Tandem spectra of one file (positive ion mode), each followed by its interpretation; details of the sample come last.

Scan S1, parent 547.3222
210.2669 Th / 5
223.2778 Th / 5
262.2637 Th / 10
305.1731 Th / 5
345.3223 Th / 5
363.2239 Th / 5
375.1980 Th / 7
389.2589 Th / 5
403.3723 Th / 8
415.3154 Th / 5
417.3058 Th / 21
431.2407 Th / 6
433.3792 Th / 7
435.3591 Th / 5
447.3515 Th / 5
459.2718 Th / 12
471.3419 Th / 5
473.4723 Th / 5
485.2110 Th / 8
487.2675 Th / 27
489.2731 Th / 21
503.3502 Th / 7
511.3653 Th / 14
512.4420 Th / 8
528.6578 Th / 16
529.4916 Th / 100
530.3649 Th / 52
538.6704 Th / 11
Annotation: No annotation. Observed at 14.3 min.

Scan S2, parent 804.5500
184.0735 Th / 100 [C5H15NO4P+]
744.5428 Th / 21
745.5258 Th / 9
787.6384 Th / 5
Annotation: Lipid: PC 38:7 (C46H78NO8P, [M+H]+). Observed at 16.8 min.

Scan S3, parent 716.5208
95.0853 Th / 12 [C7H11+]
109.1011 Th / 9 [C8H13+]
123.1169 Th / 7 [C9H15+]
146.9819 Th / 9
184.0735 Th / 65 [C5H15NO4P+]
239.2373 Th / 6 [C16H31O+]
263.2372 Th / 7 [C18H31O+]
306.2794 Th / 6 [C20H36NO+]
337.2742 Th / 4 [C21H37O3+]
575.5035 Th / 100 [C37H67O4+]
Annotation: Ion formula C39H75NO8P+; adduct and structure open. Class: Glycerophospholipids. (p = 1.00). Observed at 19.6 min.

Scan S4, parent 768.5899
184.0740 Th / 100 [C5H15NO4P+]
502.3691 Th / 7
627.7297 Th / 17
708.6284 Th / 27
709.5645 Th / 13
Annotation: [M+H]+ of PC O-36:4, C44H82NO7P (rule-based lipid annotation). Observed at 20.3 min.

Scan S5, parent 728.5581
95.0853 Th / 6 [C7H11+]
294.3157 Th / 13 [C20H40N+]
337.2741 Th / 100 [C21H37O3+]
392.2930 Th / 17 [C20H43NO4P+]
Annotation: Ion formula C41H79NO7P+; adduct and structure open. (p = 1.00). Observed at 22.2 min.

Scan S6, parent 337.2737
91.0540 Th / 2 [C7H7+]
93.0696 Th / 3 [C7H9+]
95.0853 Th / 15 [C7H11+]
97.0646 Th / 1 [C6H9O+]
97.1009 Th / 5 [C7H13+]
105.0696 Th / 2 [C8H9+]
107.0854 Th / 4 [C8H11+]
109.1011 Th / 11 [C8H13+]
111.0803 Th / 2 [C7H11O+]
111.1166 Th / 2 [C8H15+]
119.0855 Th / 3 [C9H11+]
121.1011 Th / 5 [C9H13+]
123.1168 Th / 7 [C9H15+]
125.0959 Th / 1 [C8H13O+]
133.1012 Th / 4 [C10H13+]
135.1169 Th / 4 [C10H15+]
137.1327 Th / 3 [C10H17+]
147.1170 Th / 4 [C11H15+]
149.1324 Th / 3 [C11H17+]
151.1484 Th / 2 [C11H19+]
161.1326 Th / 4 [C12H17+]
163.1481 Th / 3 [C12H19+]
175.1482 Th / 3 [C13H19+]
177.1639 Th / 1 [C13H21+]
189.1638 Th / 1 [C14H21+]
245.2266 Th / 5 [C18H29+]
263.2372 Th / 11 [C18H31O+]
337.2740 Th / 100 [C21H37O3+ (precursor)]
Annotation: Ion formula C21H37O3+; adduct and structure open. (p = 1.00). Observed at 22.5 min.

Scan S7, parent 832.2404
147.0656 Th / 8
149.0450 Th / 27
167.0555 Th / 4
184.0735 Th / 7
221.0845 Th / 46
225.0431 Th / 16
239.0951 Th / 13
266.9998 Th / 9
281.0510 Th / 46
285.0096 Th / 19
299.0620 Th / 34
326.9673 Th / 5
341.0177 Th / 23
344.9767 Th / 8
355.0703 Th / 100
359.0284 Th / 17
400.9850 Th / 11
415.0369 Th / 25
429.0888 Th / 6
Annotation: Unknown. Observed at 23.7 min.

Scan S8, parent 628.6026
250.2533 Th / 11 [C17H32N+]
252.2690 Th / 12 [C17H34N+]
262.2532 Th / 100 [C18H32N+]
264.2686 Th / 100 [C18H34N+]
280.2636 Th / 19 [C18H34NO+]
282.2794 Th / 19 [C18H36NO+]
610.5925 Th / 8 [C42H76NO+]
628.6004 Th / 7 [C42H78NO2+ (precursor)]
Annotation: Lipid: Cer 42:3;O2 (C42H79NO3, [M+H-H2O]+). Sum composition; the individual chains are not resolved. Observed at 23.8 min.

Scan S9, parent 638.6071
283.2634 Th / 98 [C18H35O2+]
311.2945 Th / 100 [C20H39O2+]
638.6089 Th / 31 [C40H80NO4+ (precursor)]
Annotation: Ion formula C40H80NO4+; adduct and structure open. (p = 0.95). Observed at 23.9 min.

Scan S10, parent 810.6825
184.0737 Th / 14
252.2691 Th / 19 [C17H34N+]
264.2688 Th / 100 [C18H34N+]
282.2796 Th / 8 [C18H36NO+]
337.2744 Th / 8 [C21H37O3+]
630.6195 Th / 10 [C42H80NO2+]
632.6354 Th / 6 [C42H82NO2+]
Annotation: Fragments are those of a hexosylceramide. Mass fits HexCer 18:1;O2/24:1, C48H91NO8, as [M+H]+. Observed at 24.3 min.

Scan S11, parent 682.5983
95.0853 Th / 8 [C7H11+]
97.1010 Th / 4 [C7H13+]
109.1012 Th / 6 [C8H13+]
121.1012 Th / 4 [C9H13+]
123.1169 Th / 4 [C9H15+]
135.1170 Th / 5 [C10H15+]
239.2374 Th / 8 [C16H31O+]
247.2421 Th / 4 [C18H31+]
265.2528 Th / 15 [C18H33O+]
297.2793 Th / 8 [C19H37O2+]
311.2948 Th / 10 [C20H39O2+]
383.3163 Th / 74 [C23H43O4+]
409.3318 Th / 100 [C25H45O4+]
577.5194 Th / 60 [C37H69O4+]
Annotation: triacylglycerol; TG 38:1; C41H76O6; [M+NH4]+. Observed at 24.8 min.

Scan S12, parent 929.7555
95.0854 Th / 1 [C7H11+]
109.1013 Th / 1 [C8H13+]
121.1015 Th / 1 [C9H13+]
265.2530 Th / 2 [C18H33O+]
327.2300 Th / 1 [C20H32NaO2+]
339.2898 Th / 2 [C21H39O3+]
353.2458 Th / 1 [C22H34NaO2+]
575.5053 Th / 1 [C37H67O4+]
577.5200 Th / 4 [C37H69O4+]
578.5234 Th / 1
597.4856 Th / 2
599.5018 Th / 4
600.5048 Th / 1
601.5190 Th / 1
603.5356 Th / 4 [C39H71O4+]
604.5378 Th / 1
623.5038 Th / 1 [C41H67O4+]
625.5187 Th / 12
626.5234 Th / 4
627.5359 Th / 1 [C41H71O4+]
647.5018 Th / 17
648.5065 Th / 6
649.5173 Th / 3
651.5362 Th / 5 [C43H71O4+]
652.5394 Th / 2
673.5176 Th / 10 [C43H70NaO4+]
674.5217 Th / 3
929.7582 Th / 100 [C59H102NaO6+ (precursor)]
Annotation: Tentative composition C59H102NaO6+. Observed at 27.6 min.

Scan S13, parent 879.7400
95.0854 Th / 1 [C7H11+]
109.1010 Th / 1 [C8H13+]
123.1169 Th / 1 [C9H15+]
239.2372 Th / 1 [C16H31O+]
263.2373 Th / 1 [C18H31O+]
265.2530 Th / 1 [C18H33O+]
303.2302 Th / 1 [C18H32NaO2+]
575.5036 Th / 8 [C37H67O4+]
577.5190 Th / 8
597.4857 Th / 10
599.5013 Th / 8
601.5192 Th / 9
603.5299 Th / 1 [C37H72NaO4+]
623.5020 Th / 11 [C39H68NaO4+]
625.5151 Th / 1 [C39H70NaO4+]
879.7409 Th / 100 [C55H100NaO6+ (precursor)]
Annotation: C55H100NaO6+; most likely C55H100O6 as [M+Na]+. No structure assigned. Class: Glycerolipids. (p = 0.99). Observed at 27.8 min.

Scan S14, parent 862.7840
95.0853 Th / 16 [C7H11+]
97.1010 Th / 8 [C7H13+]
109.1011 Th / 11 [C8H13+]
111.1167 Th / 5 [C8H15+]
121.1012 Th / 9 [C9H13+]
123.1168 Th / 7 [C9H15+]
135.1170 Th / 11 [C10H15+]
137.1328 Th / 4 [C10H17+]
149.1324 Th / 5 [C11H17+]
239.2371 Th / 5 [C16H31O+]
247.2418 Th / 5 [C18H31+]
251.2369 Th / 6 [C17H31O+]
265.2526 Th / 15 [C18H33O+]
563.5038 Th / 100 [C36H67O4+]
565.5186 Th / 12 [C36H69O4+]
575.5040 Th / 16 [C37H67O4+]
577.5191 Th / 41 [C37H69O4+]
589.5197 Th / 55 [C38H69O4+]
591.5355 Th / 7 [C38H71O4+]
603.5351 Th / 27 [C39H71O4+]
Annotation: triacylglycerol; TG 51:2; C54H100O6; [M+NH4]+. Sum composition; the individual chains are not resolved. Observed at 28.0 min.

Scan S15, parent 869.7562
95.0853 Th / 2 [C7H11+]
97.1009 Th / 1 [C7H13+]
109.1012 Th / 1 [C8H13+]
123.1170 Th / 1 [C9H15+]
239.2375 Th / 1 [C16H31O+]
265.2527 Th / 1 [C18H33O+]
551.5037 Th / 1 [C35H67O4+]
563.5042 Th / 3 [C36H67O4+]
564.5085 Th / 1
565.5192 Th / 10 [C36H69O4+]
566.5259 Th / 1
573.4855 Th / 1
577.5194 Th / 9 [C37H69O4+]
578.5223 Th / 1
579.5343 Th / 1
585.4858 Th / 3 [C36H66NaO4+]
587.5010 Th / 8
588.5040 Th / 1
591.5355 Th / 11 [C38H71O4+]
592.5383 Th / 1
599.5016 Th / 8 [C37H68NaO4+]
600.5050 Th / 1
601.5154 Th / 1 [C37H70NaO4+]
605.5502 Th / 1
613.5165 Th / 10 [C38H70NaO4+]
614.5217 Th / 1
627.5311 Th / 1 [C39H72NaO4+]
869.7570 Th / 100 [C54H102NaO6+ (precursor)]
Annotation: C54H102NaO6+; most likely C54H102O6 as [M+Na]+. No structure assigned. (p = 0.94). Observed at 28.5 min.

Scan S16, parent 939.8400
571.4714 Th / 1 [C35H64NaO4+]
577.5195 Th / 3 [C37H69O4+]
578.5226 Th / 1
599.5015 Th / 5 [C37H68NaO4+]
600.5061 Th / 2
605.5508 Th / 1 [C39H73O4+]
606.5554 Th / 1
627.5327 Th / 3 [C39H72NaO4+]
628.5369 Th / 1
633.5819 Th / 2
634.5864 Th / 1
635.5980 Th / 4 [C41H79O4+]
636.6019 Th / 1
655.5651 Th / 3 [C41H76NaO4+]
656.5668 Th / 1
657.5796 Th / 5
658.5841 Th / 2
661.6138 Th / 3 [C43H81O4+]
662.6176 Th / 1
683.5961 Th / 5 [C43H80NaO4+]
684.5994 Th / 2
685.6078 Th / 1 [C43H82NaO4+]
939.8350 Th / 100 [C59H112NaO6+ (precursor)]
Annotation: C59H112NaO6+; most likely C59H112O6 as [M+Na]+. No structure assigned. Class: Glycerolipids. (p = 0.93). Observed at 30.4 min.

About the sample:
Instrument: LTQ Velos ETD
Study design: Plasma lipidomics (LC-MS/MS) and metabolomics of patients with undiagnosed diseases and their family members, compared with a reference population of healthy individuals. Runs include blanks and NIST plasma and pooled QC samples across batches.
Method: LC-MS/MS lipidomics, positive mode
Run type: pooled QC
Title: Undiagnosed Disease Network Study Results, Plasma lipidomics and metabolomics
